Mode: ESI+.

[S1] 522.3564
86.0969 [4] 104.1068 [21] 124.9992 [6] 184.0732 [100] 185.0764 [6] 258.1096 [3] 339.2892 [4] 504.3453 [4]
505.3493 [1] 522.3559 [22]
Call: [M+H]+ of LPC 18:1, C26H52NO7P (rule-based lipid annotation). Retention time: 7.2 min.
Peak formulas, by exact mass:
- 104.1068 C5H14NO+
- 124.9992 C2H6O4P+
- 184.0732 C5H15NO4P+
- 339.2892 C21H39O3+ (C5H14NO4P lost)
- 504.3453 C26H51NO6P+ (H2O lost)
- 522.3559 C26H53NO7P+ precursor

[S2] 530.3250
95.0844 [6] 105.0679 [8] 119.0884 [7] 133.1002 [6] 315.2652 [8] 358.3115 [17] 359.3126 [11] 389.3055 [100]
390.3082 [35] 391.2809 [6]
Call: [M+H]+ of LPE 22:4, C27H48NO7P (rule-based lipid annotation). The chain is known only by its carbons and double bonds. Retention time: 7.2 min.
Peak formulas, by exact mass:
- 95.0844 C7H11+
- 133.1002 C10H13+
- 358.3115 C24H40NO+ (C3H9O6P lost)
- 389.3055 C25H41O3+ (C2H8NO4P lost)

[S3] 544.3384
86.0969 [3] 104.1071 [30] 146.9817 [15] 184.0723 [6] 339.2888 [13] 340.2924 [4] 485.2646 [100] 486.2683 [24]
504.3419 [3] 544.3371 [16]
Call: Level 3: C26H52NO7P | [M+Na]+ | LPC 18:1 or isomer. Belongs to lysophosphatidylcholine. Retention time: 7.2 min.
Peak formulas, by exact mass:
- 86.0969 C5H12N+
- 104.1071 C5H14NO+
- 146.9817 C2H5NaO4P+
- 339.2888 C21H39O3+
- 485.2646 C23H43NaO7P+ (C3H9N lost)

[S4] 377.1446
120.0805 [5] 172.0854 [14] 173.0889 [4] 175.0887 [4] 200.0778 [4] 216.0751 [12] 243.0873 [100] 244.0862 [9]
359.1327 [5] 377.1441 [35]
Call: Level 3: C17H20N4O6 | [M+H]+ | Riboflavin or isomer | Cc1cc2nc3c(=O)[nH]c(=O)nc-3n(CC(O)C(O)C(O)CO)c2cc1C. Compound class: Organoheterocyclic compounds > Pteridines and derivatives. Retention time: 3.3 min.
Peak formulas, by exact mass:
- 359.1327 C17H19N4O5+ (H2O lost)
- 377.1441 C17H21N4O6+ precursor

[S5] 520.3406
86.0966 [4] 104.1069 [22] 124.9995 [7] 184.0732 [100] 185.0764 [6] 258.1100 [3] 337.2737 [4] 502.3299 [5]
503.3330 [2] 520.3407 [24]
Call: lysophosphatidylcholine; LPC 18:2; C26H50NO7P; [M+H]+. Double-bond position and branching are not determined. Retention time: 6.8 min.
Peak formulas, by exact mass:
- 86.0966 C5H12N+
- 104.1069 C5H14NO+
- 124.9995 C2H6O4P+
- 184.0732 C5H15NO4P+
- 502.3299 C26H49NO6P+ (H2O lost)
- 520.3407 C26H51NO7P+ precursor

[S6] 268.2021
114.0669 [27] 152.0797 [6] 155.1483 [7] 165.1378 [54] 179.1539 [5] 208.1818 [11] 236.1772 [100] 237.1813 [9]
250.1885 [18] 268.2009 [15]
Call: Unknown. Retention time: 4.9 min.

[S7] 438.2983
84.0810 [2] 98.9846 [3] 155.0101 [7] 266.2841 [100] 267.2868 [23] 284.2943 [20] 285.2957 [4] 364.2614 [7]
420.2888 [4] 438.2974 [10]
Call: [M+H]+ of LPE O-16:1, C21H44NO6P; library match, given at the level the spectrum supports. Belongs to ether lysophosphatidylethanolamine. Retention time: 7.1 min.
Peak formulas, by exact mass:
- 84.0810 C5H10N+
- 98.9846 H4O4P+
- 155.0101 C3H8O5P+
- 266.2841 C18H36N+ (C3H9O6P lost)
- 284.2943 C18H38NO+ (C3H7O5P lost)
- 364.2614 C18H39NO4P+ (C3H6O2 lost)
- 420.2888 C21H43NO5P+ (H2O lost)
- 438.2974 C21H45NO6P+ precursor

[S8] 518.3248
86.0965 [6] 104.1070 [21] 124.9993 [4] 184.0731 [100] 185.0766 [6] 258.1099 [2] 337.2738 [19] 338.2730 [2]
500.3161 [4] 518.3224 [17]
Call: [M+H]+ of LPC 18:3, C26H48NO7P (rule-based lipid annotation). Double-bond position and branching are not determined. Retention time: 6.6 min.
Peak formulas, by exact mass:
- 86.0965 C5H12N+
- 104.1070 C5H14NO+
- 124.9993 C2H6O4P+
- 184.0731 C5H15NO4P+
- 337.2738 C21H37O3+ (C5H12NO4P lost)
- 518.3224 C26H49NO7P+ precursor

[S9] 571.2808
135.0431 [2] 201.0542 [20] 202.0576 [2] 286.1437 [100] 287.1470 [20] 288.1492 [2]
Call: The ion is C34H39N2O6+. Likely class: Benzodioxoles. Estimated probability 1.00. Retention time: 6.0 min.
Peak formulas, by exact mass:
- 201.0542 C12H9O3+
- 286.1437 C17H20NO3+

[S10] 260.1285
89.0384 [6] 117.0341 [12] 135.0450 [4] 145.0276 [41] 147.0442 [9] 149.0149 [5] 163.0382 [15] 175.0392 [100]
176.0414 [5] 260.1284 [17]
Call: C15H17NO3, seen as [M+H]+. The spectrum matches Ilepcimide, O=C(C=Cc1ccc2c(c1)OCO2)N1CCCCC1 (MSI level 2). (Phenylpropanoids and polyketides > Cinnamic acids and derivatives). Retention time: 5.5 min.
Peak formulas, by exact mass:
- 89.0384 C7H5+ (C8H13NO3 lost)
- 117.0341 C8H5O+ (C7H13NO2 lost)
- 145.0276 C9H5O2+ (C6H13NO lost)
- 147.0442 C9H7O2+ coumaroyl acylium
- 163.0382 C9H7O3+ caffeoyl acylium
- 175.0392 C10H7O3+ (C5H11N lost)
- 260.1284 C15H18NO3+ precursor

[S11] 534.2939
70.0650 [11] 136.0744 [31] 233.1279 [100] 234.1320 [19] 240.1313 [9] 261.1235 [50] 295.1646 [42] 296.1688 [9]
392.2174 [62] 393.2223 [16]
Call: Ion C26H40N5O7+, likely [M+H]+ of C26H39N5O7; structure open. Likely class: Polypeptides. Estimated probability 0.99. Retention time: 3.6 min.
Peak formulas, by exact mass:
- 70.0650 C4H8N+
- 233.1279 C13H17N2O2+
- 261.1235 C14H17N2O3+
- 295.1646 C15H23N2O4+
- 392.2174 C20H30N3O5+ (C6H10N2O2 lost)
Ranked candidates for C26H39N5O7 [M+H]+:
- CC(C)CC(NC(=O)C(Cc1ccc(O)cc1)NC(=O)C1CCCN1C(=O)C(C)NC(=O)C(C)N)C(=O)O (in silico): 13%
- CCC(C)C(NC(=O)C(Cc1ccc(O)cc1)NC(=O)C1CCCN1C(=O)C(C)NC(=O)C(C)N)C(=O)O (in silico): 7%
- none of these: 80%

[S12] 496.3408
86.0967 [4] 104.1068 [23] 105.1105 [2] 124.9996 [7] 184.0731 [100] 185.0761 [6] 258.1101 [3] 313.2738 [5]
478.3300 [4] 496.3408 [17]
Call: lysophosphatidylcholine; LPC 16:0; C24H50NO7P; [M+H]+. Branching and the place of the chain on the backbone are not determined. Retention time: 7.0 min.
Peak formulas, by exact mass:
- 104.1068 C5H14NO+
- 124.9996 C2H6O4P+
- 184.0731 C5H15NO4P+
- 313.2738 C19H37O3+ (C5H14NO4P lost)
- 496.3408 C24H51NO7P+ precursor

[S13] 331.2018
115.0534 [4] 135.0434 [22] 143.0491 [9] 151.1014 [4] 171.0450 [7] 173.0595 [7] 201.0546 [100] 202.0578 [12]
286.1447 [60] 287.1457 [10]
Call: Ion C19H27N2O3+, likely [M+H]+ of C19H26N2O3; structure open. Likely class: Benzodioxoles. Estimated probability 0.99. Retention time: 6.1 min.
Peak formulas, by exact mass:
- 115.0534 C9H7+
- 135.0434 C8H7O2+ (C11H20N2O lost)
- 143.0491 C10H7O+ (C9H20N2O2 lost)
- 173.0595 C11H9O2+ (C8H18N2O lost)
- 201.0546 C12H9O3+ (C7H18N2 lost)
- 286.1447 C17H20NO3+ (C2H7N lost)

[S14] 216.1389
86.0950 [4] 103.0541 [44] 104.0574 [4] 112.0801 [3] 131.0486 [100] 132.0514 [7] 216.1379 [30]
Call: The ion is C14H18NO+. Likely class: Cinnamic acids and derivatives. Estimated probability 1.00. Retention time: 5.6 min.
Peak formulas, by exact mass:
- 103.0541 C8H7+ (C6H11NO lost)
- 131.0486 C9H7O+ (C5H11N lost)
- 216.1379 C14H18NO+ precursor

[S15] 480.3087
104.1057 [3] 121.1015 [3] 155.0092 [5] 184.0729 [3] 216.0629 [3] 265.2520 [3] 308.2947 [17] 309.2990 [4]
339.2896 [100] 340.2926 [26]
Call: [M+H]+ of LPE 18:1, C23H46NO7P (rule-based lipid annotation). Retention time: 7.1 min.
Peak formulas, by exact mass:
- 155.0092 C3H8O5P+
- 308.2947 C20H38NO+ (C3H9O6P lost)
- 339.2896 C21H39O3+ (C2H8NO4P lost)

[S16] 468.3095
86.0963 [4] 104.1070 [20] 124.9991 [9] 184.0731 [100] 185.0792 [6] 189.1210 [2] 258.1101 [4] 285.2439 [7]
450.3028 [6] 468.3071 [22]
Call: lysophosphatidylcholine; LPC 14:0; C22H46NO7P; [M+H]+. Retention time: 6.4 min.
Peak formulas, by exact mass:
- 86.0963 C5H12N+
- 104.1070 C5H14NO+
- 124.9991 C2H6O4P+
- 184.0731 C5H15NO4P+
- 468.3071 C22H47NO7P+ precursor

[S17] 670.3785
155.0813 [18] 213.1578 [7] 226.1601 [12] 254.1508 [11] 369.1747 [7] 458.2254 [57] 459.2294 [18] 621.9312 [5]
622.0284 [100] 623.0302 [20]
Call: Not annotated. Retention time: 3.6 min.

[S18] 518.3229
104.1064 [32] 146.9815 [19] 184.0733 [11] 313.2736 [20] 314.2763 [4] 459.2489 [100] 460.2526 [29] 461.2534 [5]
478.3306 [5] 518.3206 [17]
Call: [M+Na]+ of C24H50NO7P. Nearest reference: LPC 16:0; the fit is partial. Compound class: lysophosphatidylcholine. Retention time: 7.0 min.
Peak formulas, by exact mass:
- 104.1064 C5H14NO+
- 146.9815 C2H5NaO4P+
- 313.2736 C19H37O3+
- 459.2489 C21H41NaO7P+ (C3H9N lost)

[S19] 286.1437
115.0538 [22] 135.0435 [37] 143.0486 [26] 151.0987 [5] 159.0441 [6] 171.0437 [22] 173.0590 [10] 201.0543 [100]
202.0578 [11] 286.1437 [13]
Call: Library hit: Piperine; C17H19NO3; [M+H]+; O=C(C=CC=Cc1ccc2c(c1)OCO2)N1CCCCC1. Compound class: Alkaloids and derivatives. Co-elutes with S13, which gives this ion as a fragment: possibly formed in the source. Retention time: 6.0 min.
Peak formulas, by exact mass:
- 115.0538 C9H7+ (C8H13NO3 lost)
- 135.0435 C8H7O2+ (C9H13NO lost)
- 143.0486 C10H7O+ (C7H13NO2 lost)
- 159.0441 C10H7O2+ (C7H13NO lost)
- 171.0437 C11H7O2+ (C6H13NO lost)
- 173.0590 C11H9O2+ (C6H11NO lost)
- 201.0543 C12H9O3+ (C5H11N lost)
- 286.1437 C17H20NO3+ precursor

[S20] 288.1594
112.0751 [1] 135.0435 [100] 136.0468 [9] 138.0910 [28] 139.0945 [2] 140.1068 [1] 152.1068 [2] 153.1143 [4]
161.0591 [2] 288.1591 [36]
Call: Level 2: Piperanine | C17H21NO3 | [M+H]+ | O=C(C=CCCc1ccc2c(c1)OCO2)N1CCCCC1. Compound class: Benzodioxoles. Retention time: 5.9 min.
Peak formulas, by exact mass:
- 135.0435 C8H7O2+ methylenedioxybenzyl or methoxybenzoyl
- 138.0910 C8H12NO+ (C9H10O2 lost)
- 140.1068 C8H14NO+ (C9H8O2 lost)
- 152.1068 C9H14NO+ (C8H8O2 lost)
- 161.0591 C10H9O2+ (C7H13NO lost)
- 288.1591 C17H22NO3+ precursor

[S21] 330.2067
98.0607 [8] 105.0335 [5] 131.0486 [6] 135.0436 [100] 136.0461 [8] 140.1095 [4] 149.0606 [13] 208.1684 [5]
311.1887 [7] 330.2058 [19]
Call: The ion is C20H28NO3+. Likely class: Benzodioxoles. Estimated probability 1.00. Retention time: 7.0 min.
Peak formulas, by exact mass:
- 98.0607 C5H8NO+
- 105.0335 C7H5O+
- 131.0486 C9H7O+ (C11H21NO2 lost)
- 135.0436 C8H7O2+ (C12H21NO lost)
- 208.1684 C13H22NO+ (C7H6O2 lost)
- 330.2058 C20H28NO3+ precursor

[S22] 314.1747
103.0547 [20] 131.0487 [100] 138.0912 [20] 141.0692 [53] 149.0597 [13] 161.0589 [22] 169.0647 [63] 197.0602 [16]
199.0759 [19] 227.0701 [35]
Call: The ion is C19H24NO3+. Likely class: Benzodioxoles. Estimated probability 1.00. Retention time: 6.5 min.
Peak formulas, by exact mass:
- 103.0547 C8H7+
- 131.0487 C9H7O+ (C10H17NO2 lost)
- 138.0912 C8H12NO+ (C11H12O2 lost)
- 141.0692 C11H9+ (C8H15NO3 lost)
- 149.0597 C9H9O2+ (C10H15NO lost)
- 161.0589 C10H9O2+ (C9H15NO lost)
- 169.0647 C12H9O+ (C7H15NO2 lost)
- 197.0602 C13H9O2+ (C6H15NO lost)
- 199.0759 C13H11O2+ (C6H13NO lost)
- 227.0701 C14H11O3+ (C5H13N lost)

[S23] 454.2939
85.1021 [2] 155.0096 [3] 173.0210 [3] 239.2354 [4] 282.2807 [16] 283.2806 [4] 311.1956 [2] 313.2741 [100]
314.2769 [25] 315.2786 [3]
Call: Fragments are those of a lysophosphatidylethanolamine. Mass fits LPE 16:0, C21H44NO7P, as [M+H]+. Retention time: 7.0 min.
Peak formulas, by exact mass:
- 239.2354 C16H31O+
- 313.2741 C19H37O3+ (C2H8NO4P lost)

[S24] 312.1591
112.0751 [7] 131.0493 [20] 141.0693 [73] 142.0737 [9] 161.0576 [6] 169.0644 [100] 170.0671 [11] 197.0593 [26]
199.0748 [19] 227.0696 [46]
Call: The ion is C19H22NO3+. Likely class: Benzodioxoles. Estimated probability 1.00. Retention time: 6.5 min.
Peak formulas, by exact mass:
- 112.0751 C6H10NO+
- 131.0493 C9H7O+ (C10H15NO2 lost)
- 141.0693 C11H9+ (C8H13NO3 lost)
- 169.0644 C12H9O+ (C7H13NO2 lost)
- 197.0593 C13H9O2+ (C6H13NO lost)
- 199.0748 C13H11O2+ (C6H11NO lost)
- 227.0696 C14H11O3+ (C5H11N lost)

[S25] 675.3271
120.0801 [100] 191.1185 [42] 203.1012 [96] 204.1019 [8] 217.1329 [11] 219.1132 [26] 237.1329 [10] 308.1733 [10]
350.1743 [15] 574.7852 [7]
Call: Not annotated. Retention time: 3.8 min.

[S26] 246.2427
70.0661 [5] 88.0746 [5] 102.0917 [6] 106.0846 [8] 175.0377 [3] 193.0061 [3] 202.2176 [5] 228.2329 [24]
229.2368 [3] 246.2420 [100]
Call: The ion is C14H32NO2+. Estimated probability 1.00. Retention time: 5.0 min.
Peak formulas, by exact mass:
- 88.0746 C4H10NO+ (C10H22O lost)
- 102.0917 C5H12NO+ (C9H20O lost)
- 228.2329 C14H30NO+ (H2O lost)
- 246.2420 C14H32NO2+ precursor
Ranked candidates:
- 2-[decyl(2-hydroxyethyl)amino]ethanol, CCCCCCCCCCN(CCO)CCO as [M+H]+: 43%
- Myristic acid, CCCCCCCCCCCCCC(=O)O as [M+NH4]+: 12%
- none of these: 45%

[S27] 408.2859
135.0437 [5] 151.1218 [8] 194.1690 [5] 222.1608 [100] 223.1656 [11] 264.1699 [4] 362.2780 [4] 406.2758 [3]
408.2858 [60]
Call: Formula C22H37N3O4 ([M+H]+), rings plus double bonds: 6. No structure assigned. Retention time: 5.3 min.
Peak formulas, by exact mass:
- 135.0437 C8H7O2+
- 151.1218 C9H15N2+
- 264.1699 C14H22N3O2+ (C8H16O2 lost)
- 362.2780 C21H36N3O2+ (CH2O2 lost)
- 408.2858 C22H38N3O4+ precursor

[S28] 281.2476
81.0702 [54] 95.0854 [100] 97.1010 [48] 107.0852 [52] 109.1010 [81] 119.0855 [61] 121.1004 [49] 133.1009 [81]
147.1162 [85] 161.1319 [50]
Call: The ion is C18H33O2+. Likely class: Fatty Acyls. Estimated probability 1.00. Retention time: 7.3 min.
Peak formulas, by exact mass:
- 81.0702 C6H9+
- 95.0854 C7H11+ (C11H22O2 lost)
- 97.1010 C7H13+ (C11H20O2 lost)
- 107.0852 C8H11+ (C10H22O2 lost)
- 109.1010 C8H13+ (C10H20O2 lost)
- 119.0855 C9H11+ (C9H22O2 lost)
- 121.1004 C9H13+ (C9H20O2 lost)
- 133.1009 C10H13+ (C8H20O2 lost)
- 147.1162 C11H15+ (C7H18O2 lost)

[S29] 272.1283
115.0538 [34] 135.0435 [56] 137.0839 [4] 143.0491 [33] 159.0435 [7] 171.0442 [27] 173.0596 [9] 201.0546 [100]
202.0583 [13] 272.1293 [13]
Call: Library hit: Piperyline; C16H17NO3; [M+H]+; C(=CC=Cc1ccc2c(c1)OCO2)C(=O)N1CCCC1. Belongs to Organoheterocyclic compounds / Benzodioxoles. Retention time: 5.6 min.
Peak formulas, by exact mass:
- 115.0538 C9H7+ (C7H11NO3 lost)
- 135.0435 C8H7O2+ (C8H11NO lost)
- 143.0491 C10H7O+ (C6H11NO2 lost)
- 159.0435 C10H7O2+ (C6H11NO lost)
- 171.0442 C11H7O2+ (C5H11NO lost)
- 173.0596 C11H9O2+ (C5H9NO lost)
- 201.0546 C12H9O3+ (C4H9N lost)
- 272.1293 C16H18NO3+ precursor

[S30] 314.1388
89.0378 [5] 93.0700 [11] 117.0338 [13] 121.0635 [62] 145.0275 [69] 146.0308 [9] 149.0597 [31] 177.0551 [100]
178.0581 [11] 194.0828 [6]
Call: Neutral formula C18H19NO4 ([M+H]+); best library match feruloyltyramine, SMILES COc1cc(C=CC(=O)NCCc2ccc(O)cc2)ccc1O. Class: Benzenoids > Phenols. Retention time: 4.4 min.
Peak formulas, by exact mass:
- 89.0378 C7H5+
- 93.0700 C7H9+
- 117.0338 C8H5O+ (C10H15NO3 lost)
- 145.0275 C9H5O2+ (C9H15NO2 lost)
- 149.0597 C9H9O2+ (C9H11NO2 lost)
- 177.0551 C10H9O3+ feruloyl acylium

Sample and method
Source given for the study: food fermentation metagenome
Acquired on: maXis
Preparation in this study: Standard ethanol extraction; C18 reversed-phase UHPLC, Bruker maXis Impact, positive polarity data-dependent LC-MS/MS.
Study design: Untargeted LC-MS/MS metabolomics of a plate of fermented food samples (pickles, yogurt, tempeh, miso, bread, chocolate, salami and others) from the Global FoodOmics project. Samples are ethanol extracts with no designed treatment comparison; foods differ by type.
Material: Salami_NFS
Food description: 14 salami sopressata style
Extract: ethanol
Method: maXis Impact, C18 RP-UHPLC, positive mode LC-MS/MS
Dataset: GFOP - Food - Plate4 fermented
Repository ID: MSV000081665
